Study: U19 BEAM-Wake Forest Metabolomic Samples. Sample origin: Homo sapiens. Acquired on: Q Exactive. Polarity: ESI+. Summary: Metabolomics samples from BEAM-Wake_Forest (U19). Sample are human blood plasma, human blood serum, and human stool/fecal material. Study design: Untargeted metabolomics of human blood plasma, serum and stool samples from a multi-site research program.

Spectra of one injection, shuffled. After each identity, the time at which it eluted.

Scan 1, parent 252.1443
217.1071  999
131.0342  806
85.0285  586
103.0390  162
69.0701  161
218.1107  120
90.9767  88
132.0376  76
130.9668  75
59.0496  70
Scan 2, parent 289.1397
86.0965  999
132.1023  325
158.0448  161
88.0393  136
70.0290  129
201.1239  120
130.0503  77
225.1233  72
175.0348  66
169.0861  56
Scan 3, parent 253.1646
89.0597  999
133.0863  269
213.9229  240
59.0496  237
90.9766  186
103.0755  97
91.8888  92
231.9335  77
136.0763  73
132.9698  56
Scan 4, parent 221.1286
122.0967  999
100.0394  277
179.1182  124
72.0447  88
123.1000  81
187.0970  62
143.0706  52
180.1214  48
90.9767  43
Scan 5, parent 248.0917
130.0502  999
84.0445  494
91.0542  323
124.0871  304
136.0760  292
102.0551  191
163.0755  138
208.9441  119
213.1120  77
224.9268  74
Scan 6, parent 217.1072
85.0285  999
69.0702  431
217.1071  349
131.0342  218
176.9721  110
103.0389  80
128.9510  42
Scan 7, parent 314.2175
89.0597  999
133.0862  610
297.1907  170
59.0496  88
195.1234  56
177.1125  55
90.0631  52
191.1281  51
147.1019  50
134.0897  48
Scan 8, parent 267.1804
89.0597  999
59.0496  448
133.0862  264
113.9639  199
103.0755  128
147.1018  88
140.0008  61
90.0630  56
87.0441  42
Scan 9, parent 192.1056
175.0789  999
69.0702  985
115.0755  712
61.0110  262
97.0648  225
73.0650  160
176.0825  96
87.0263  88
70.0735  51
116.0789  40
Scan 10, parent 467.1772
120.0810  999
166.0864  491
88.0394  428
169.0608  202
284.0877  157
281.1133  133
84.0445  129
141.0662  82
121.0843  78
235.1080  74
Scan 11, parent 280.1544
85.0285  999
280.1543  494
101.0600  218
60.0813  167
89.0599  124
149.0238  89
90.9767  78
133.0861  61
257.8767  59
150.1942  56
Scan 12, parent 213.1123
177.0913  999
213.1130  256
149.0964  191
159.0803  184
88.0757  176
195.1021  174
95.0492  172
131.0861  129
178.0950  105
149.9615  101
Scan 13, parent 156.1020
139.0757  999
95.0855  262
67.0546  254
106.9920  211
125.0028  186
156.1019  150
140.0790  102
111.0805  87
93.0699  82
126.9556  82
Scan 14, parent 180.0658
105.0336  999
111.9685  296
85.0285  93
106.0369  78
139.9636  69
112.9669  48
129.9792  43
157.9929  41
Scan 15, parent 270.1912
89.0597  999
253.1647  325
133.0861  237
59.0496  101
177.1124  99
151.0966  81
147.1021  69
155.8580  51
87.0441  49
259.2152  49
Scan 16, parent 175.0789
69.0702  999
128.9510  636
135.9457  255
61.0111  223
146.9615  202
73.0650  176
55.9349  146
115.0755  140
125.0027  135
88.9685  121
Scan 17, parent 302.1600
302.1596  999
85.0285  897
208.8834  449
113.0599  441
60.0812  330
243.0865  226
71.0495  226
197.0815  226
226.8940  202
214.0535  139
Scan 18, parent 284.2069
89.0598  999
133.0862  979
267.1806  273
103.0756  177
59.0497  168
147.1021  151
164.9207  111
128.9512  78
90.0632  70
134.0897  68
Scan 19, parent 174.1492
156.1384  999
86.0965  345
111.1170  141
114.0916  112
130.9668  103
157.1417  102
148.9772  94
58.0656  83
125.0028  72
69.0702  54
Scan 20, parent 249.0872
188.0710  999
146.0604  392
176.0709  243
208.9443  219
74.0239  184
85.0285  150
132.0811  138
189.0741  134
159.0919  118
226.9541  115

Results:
1 (252.1443): Ion C10H22NO6+, likely [M+NH4]+ of C10H18O6; structure open. It comes off at 2.1 min.
Assigned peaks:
- 217.1071 = C10H17O5+ (loss of H2O + NH3)
- 131.0342 = C5H7O4+
- 103.0390 = C4H7O3+
- 85.0285 = C4H5O2+
- 69.0701 = C5H9+
- 59.0496 = C3H7O+
2 (289.1397): Ion C12H21N2O6+, likely [M+H]+ of C12H20N2O6; structure open. Class: Carboxylic acids and derivatives. It comes off at 2.3 min.
Assigned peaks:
- 225.1233 = C11H17N2O3+ (loss of CH2O2 + H2O)
- 201.1239 = C9H17N2O3+ (loss of C3H4O3)
- 175.0348 = C5H7N2O5+
- 169.0861 = C9H13O3+
- 158.0448 = C6H8NO4+
- 132.1023 = C6H14NO2+
- 130.0503 = C5H8NO3+
- 88.0393 = C3H6NO2+
- 86.0965 = C5H12N+
- 70.0290 = C3H4NO+
3 (253.1646): Ion C11H25O6+, likely [M+H]+ of C11H24O6; structure open. Class: Organooxygen compounds. It comes off at 1.9 min.
Assigned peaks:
- 133.0863 = C6H13O3+
- 103.0755 = C5H11O2+
- 89.0597 = C4H9O2+
- 59.0496 = C3H7O+
Structure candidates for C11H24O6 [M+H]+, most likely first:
- 0.10 OCCCOCCOCCOCCOCCO (in silico)
- 0.05 2,5,8,11,14-Pentaoxahexadecan-16-ol, COCCOCCOCCOCCOCCO
- 0.85 something else
4 (221.1286): Ion C12H17N2O2+, likely [M+H]+ of C12H16N2O2; structure open. Class: Carboxylic acids and derivatives. It comes off at 2.3 min.
Assigned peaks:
- 179.1182 = C10H15N2O+ (loss of C2H2O)
- 122.0967 = C8H12N+ (loss of C4H5NO2)
- 100.0394 = C4H6NO2+
- 72.0447 = C3H6NO+
5 (248.0917): Ion formula C13H14NO4+; adduct and structure open. Class: Carboxylic acids and derivatives. It comes off at 2.0 min.
Assigned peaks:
- 163.0755 = C10H11O2+ (loss of C3H3NO2)
- 136.0760 = C8H10NO+
- 130.0502 = C5H8NO3+
- 102.0551 = C4H8NO2+
- 91.0542 = C7H7+
- 84.0445 = C4H6NO+
Structure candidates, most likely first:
- 0.30 N-Phenylacetylglutamic acid, O=C(O)CCC(NC(=O)Cc1ccccc1)C(=O)O as [M+H-H2O]+
- 0.04 5-oxo-1-(2-phenylacetyl)pyrrolidine-2-carboxylic acid, O=C(O)C1CCC(=O)N1C(=O)Cc1ccccc1 as [M+H]+
- 0.03 N-(2,6-dioxooxan-3-yl)-2-phenylacetamide, O=C(Cc1ccccc1)NC1CCC(=O)OC1=O as [M+H]+
- 0.63 something else
6 (217.1072): Ion formula probably C10H17O5+. It comes off at 2.1 min.
Assigned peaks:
- 217.1071 = C10H17O5+ precursor
- 131.0342 = C5H7O4+ (loss of C5H10O)
- 103.0389 = C4H7O3+
- 85.0285 = C4H5O2+
- 69.0702 = C5H9+
7 (314.2175): Ion C13H32NO7+, likely [M+NH4]+ of C13H28O7; structure open. Class: Organooxygen compounds. It comes off at 2.2 min.
Assigned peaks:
- 297.1907 = C13H29O7+ (loss of NH3)
- 195.1234 = C8H19O5+
- 147.1019 = C7H15O3+
- 133.0862 = C6H13O3+
- 89.0597 = C4H9O2+
- 59.0496 = C3H7O+
Structure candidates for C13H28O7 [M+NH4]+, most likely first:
- 0.30 hexaethylene glycol monomethyl ether, COCCOCCOCCOCCOCCOCCO
- 0.25 OCCCOCCOCCOCCOCCOCCO
- 0.07 CC(O)COCCOCCOCCOCCOCCO
- 0.38 something else
8 (267.1804): Ion C12H27O6+, likely [M+H]+ of C12H26O6; structure open. Class: Organooxygen compounds. It comes off at 2.3 min.
Assigned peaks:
- 147.1018 = C7H15O3+
- 133.0862 = C6H13O3+
- 103.0755 = C5H11O2+
- 89.0597 = C4H9O2+
- 87.0441 = C4H7O2+
- 59.0496 = C3H7O+
Structure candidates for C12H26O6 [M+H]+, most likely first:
- 0.08 CC(O)COCCOCCOCCOCC(C)O
- 0.05 CC(CO)OCCOCCOCCOC(C)CO
- 0.05 OCCCOCCOCCOCCOCCCO
- 0.04 CC(CO)OCC(C)OCCOCCOCCO (in silico)
- 0.03 CC(O)COC(C)COCCOCCOCCO (in silico)
- 0.75 something else
9 (192.1056): Ion formula C8H18NO2S+; adduct and structure open. It comes off at 1.9 min.
Assigned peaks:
- 175.0789 = C8H15O2S+ (loss of NH3)
- 115.0755 = C6H11O2+ (loss of C2H7NS)
- 97.0648 = C6H9O+ (loss of C2H9NOS)
- 87.0263 = C4H7S+
- 73.0650 = C4H9O+
- 69.0702 = C5H9+
- 61.0110 = C2H5S+
10 (467.1772): Ion C20H27N4O9+, likely [M+H]+ of C20H26N4O9; structure open. Class: Polypeptides. It comes off at 1.5 min.
Assigned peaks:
- 284.0877 = C11H14N3O6+
- 281.1133 = C13H17N2O5+
- 235.1080 = C12H15N2O3+
- 169.0608 = C7H9N2O3+
- 166.0864 = C9H12NO2+
- 141.0662 = C6H9N2O2+
- 120.0810 = C8H10N+
- 88.0394 = C3H6NO2+
- 84.0445 = C4H6NO+
Structure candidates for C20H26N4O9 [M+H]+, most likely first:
- 0.20 NC(CCC(=O)O)C(=O)NCC(=O)NC(CC(=O)O)C(=O)NC(Cc1ccccc1)C(=O)O (in silico)
- 0.80 something else
11 (280.1544): Ion formula C15H22NO4+; adduct and structure open. It comes off at 2.2 min.
Assigned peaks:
- 280.1543 = C15H22NO4+ precursor
- 149.0238 = C8H5O3+
- 101.0600 = C5H9O2+
- 85.0285 = C4H5O2+
- 60.0813 = C3H10N+
12 (213.1123): Ion formula C11H17O4+; adduct and structure open. It comes off at 2.1 min.
Assigned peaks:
- 213.1130 = C11H17O4+ precursor
- 195.1021 = C11H15O3+ (loss of H2O)
- 177.0913 = C11H13O2+ (loss of 2 H2O)
- 159.0803 = C11H11O+ (loss of 3 H2O)
- 149.0964 = C10H13O+ (loss of CH2O2 + H2O)
- 131.0861 = C10H11+ (loss of CH6O4)
- 95.0492 = C6H7O+
13 (156.1020): Ion formula C8H14NO2+; adduct and structure open. It comes off at 2.1 min.
Assigned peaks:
- 156.1019 = C8H14NO2+ precursor
- 139.0757 = C8H11O2+ (loss of NH3)
- 111.0805 = C7H11O+ (loss of CH3NO)
- 95.0855 = C7H11+ (loss of CH3NO2)
- 93.0699 = C7H9+ (loss of CH5NO2)
- 67.0546 = C5H7+ (loss of C3H7NO2)
14 (180.0658): Ion formula C9H10NO3+; adduct and structure open. Class: Benzene and substituted derivatives. It comes off at 1.6 min.
Assigned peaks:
- 105.0336 = C7H5O+ (loss of C2H5NO2)
- 85.0285 = C4H5O2+ (loss of C5H5NO)
15 (270.1912): Ion C11H28NO6+, likely [M+NH4]+ of C11H24O6; structure open. Class: Organooxygen compounds. It comes off at 1.9 min.
Assigned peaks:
- 253.1647 = C11H25O6+ (loss of NH3)
- 177.1124 = C8H17O4+ (loss of C3H11NO2)
- 151.0966 = C6H15O4+
- 147.1021 = C7H15O3+
- 133.0861 = C6H13O3+
- 89.0597 = C4H9O2+
- 87.0441 = C4H7O2+
- 59.0496 = C3H7O+
Structure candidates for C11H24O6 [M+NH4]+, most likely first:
- 0.10 CC(CO)OCCOCCOCCOCCO (in silico)
- 0.10 CC(O)COCCOCCOCCOCCO
- 0.07 2,5,8,11,14-Pentaoxahexadecan-16-ol, COCCOCCOCCOCCOCCO
- 0.73 something else
16 (175.0789): Ion formula C8H15O2S+; adduct and structure open. Another ion of the same compound would help confirm this. It comes off at 1.9 min.
Assigned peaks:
- 115.0755 = C6H11O2+ (loss of C2H4S)
- 88.9685 = C2HO2S+ (loss of C6H14)
- 73.0650 = C4H9O+
- 69.0702 = C5H9+
- 61.0111 = C2H5S+
17 (302.1600): acylcarnitine; CAR 7:2;O2; C14H23NO6; [M+H]+. The places of the oxygens and of any double bond are not determined. It comes off at 0.7 min.
Assigned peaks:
- 302.1596 = C14H24NO6+ precursor
- 243.0865 = C11H15O6+ (loss of C3H9N)
- 197.0815 = C10H13O4+
- 113.0599 = C6H9O2+
- 85.0285 = C4H5O2+
- 71.0495 = C4H7O+
- 60.0812 = C3H10N+
18 (284.2069): Ion C12H30NO6+, likely [M+NH4]+ of C12H26O6; structure open. Class: Organooxygen compounds. It comes off at 2.3 min.
Assigned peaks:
- 267.1806 = C12H27O6+ (loss of NH3)
- 147.1021 = C7H15O3+
- 133.0862 = C6H13O3+
- 103.0756 = C5H11O2+
- 89.0598 = C4H9O2+
- 59.0497 = C3H7O+
Structure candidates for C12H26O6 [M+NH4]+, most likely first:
- 0.05 CC(CO)OCC(C)OCCOCCOCCO (in silico)
- 0.05 CC(O)COC(C)COCCOCCOCCO (in silico)
- 0.03 COCCOCCOCCOCCOC(C)CO
- 0.87 something else
19 (174.1492): Ion C9H20NO2+, likely [M+H]+ of C9H19NO2; structure open. It comes off at 2.4 min.
Assigned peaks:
- 156.1384 = C9H18NO+ (loss of H2O)
- 114.0916 = C6H12NO+ (loss of C3H8O)
- 111.1170 = C8H15+ (loss of CH5NO2)
- 86.0965 = C5H12N+ (loss of C4H8O2)
- 69.0702 = C5H9+
- 58.0656 = C3H8N+
20 (249.0872): Ion C12H13N2O4+, likely [M+H]+ of C12H12N2O4; structure open. It comes off at 1.7 min.
Assigned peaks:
- 188.0710 = C11H10NO2+ (loss of CH3NO2)
- 176.0709 = C10H10NO2+ (loss of C2H3NO2)
- 159.0919 = C10H11N2+ (loss of C2H2O4)
- 146.0604 = C9H8NO+
- 132.0811 = C9H10N+
- 85.0285 = C4H5O2+
- 74.0239 = C2H4NO2+
Structure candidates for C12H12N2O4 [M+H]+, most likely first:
- 0.38 2-(carboxyamino)-3-(1H-indol-3-yl)propanoic acid, O=C(O)NC(Cc1c[nH]c2ccccc12)C(=O)O
- 0.35 3-(2-amino-2-carboxyethyl)indole-1-carboxylic acid, NC(Cc1cn(C(=O)O)c2ccccc12)C(=O)O
- 0.27 something else
